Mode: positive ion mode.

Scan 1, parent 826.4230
TALL (> 25 %): m/z 113.096 [C7H13O+] / 483.311 [C30H43O5+] / 501.323 [C30H45O6+] / 465.302 [C30H41O4+] / 127.039 [C6H7O3+]
MEDIUM (5–25 %): m/z 95.086 [C7H11+] / 85.029 [C4H5O2+] / 447.287 / 109.028 [C6H5O2+] / 189.128 [C13H17O+] / 145.101 [C11H13+] / 97.029 [C5H5O2+] / 149.096 [C10H13O+] / 405.278 [C28H37O2+] / 123.081 [C8H11O+] / 81.034 [C5H5O+] / 145.050 [C6H9O4+] / 167.107 [C10H15O2+]
Interpretation: C41H64NO16+; most likely C41H60O16 as [M+NH4]+. No structure assigned. Estimated probability 0.98. Elutes at 3.8 min.

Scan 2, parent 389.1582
TALL (> 25 %): m/z 389.156 [precursor] / 285.146 [C16H22NaO3+] / 345.168 [C18H26NaO5+ (CO2 lost)] / 241.156 [C15H22NaO+]
MEDIUM (5–25 %): m/z 287.102 / 303.157 [C16H24NaO4+ (C3H2O3 lost)] / 357.107 / 136.076 / 310.808
Interpretation: C19H26NaO7+; most likely C19H26O7 as [M+Na]+. No structure assigned. Another ion of the same compound would help confirm this. Estimated probability 0.90. Elutes at 4.0 min.

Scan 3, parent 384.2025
TALL (> 25 %): m/z 145.101 [C11H13+] / 205.123 [C13H17O2+] / 245.154 [C16H21O2+] / 159.117 [C12H15+] / 187.112 [C13H15O+] / 185.133 [C14H17+]
MEDIUM (5–25 %): m/z 203.143 [C14H19O+] / 121.101 [C9H13+] / 105.070 [C8H9+] / 163.112 [C11H15O+] / 227.143 [C16H19O+] / 263.164 [C16H23O3+] / 107.086 [C8H11+] / 143.086 [C11H11+] / 199.148 [C15H19+] / 157.102 [C12H13+] / 131.086 [C10H11+] / 217.158 [C15H21O+]
Interpretation: C19H30NO7+; most likely C19H26O7 as [M+NH4]+. No structure assigned. Estimated probability 0.98. Elutes at 4.0 min.

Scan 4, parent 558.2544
TALL (> 25 %): m/z 275.164 [C17H23O3+] / 293.175 [C17H25O4+] / 219.102 [C13H15O3+] / 263.164 [C16H23O3+] / 85.029 [C4H5O2+] / 127.039 [C6H7O3+] / 233.117 [C14H17O3+] / 221.118 [C13H17O3+] / 177.055 [C10H9O3+] / 97.028 [C5H5O2+] / 109.029 [C6H5O2+]
MEDIUM (5–25 %): m/z 105.018 [C3H5O4+] / 147.081 [C10H11O+] / 189.091 [C12H13O2+] / 233.153 [C15H21O2+] / 207.102 [C12H15O3+] / 159.029 [C6H7O5+] / 237.112 [C13H17O4+]
Interpretation: C26H40NO12+; most likely C26H36O12 as [M+NH4]+. No structure assigned. Estimated probability 0.98. Elutes at 3.8 min.

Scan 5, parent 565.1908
TALL (> 25 %): m/z 521.200 [C24H34NaO11+ (CO2 lost)] / 565.191 [precursor] / 479.190 [C22H32NaO10+ (C3H2O3 lost)]
MEDIUM (5–25 %): m/z 317.134 / 465.138
SHORT (≤ 5 %): m/z 344.920 / 193.807 / 101.858 / 77.104 / 83.868
Interpretation: C25H34NaO13+; most likely C25H34O13 as [M+Na]+. No structure assigned. Estimated probability 0.95. Elutes at 3.9 min.

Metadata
Species: Cucumis melo
MS platform: Q Exactive
Material: leaf 5
Treatment: Bacillus FZB42
Dataset: bacterized plants
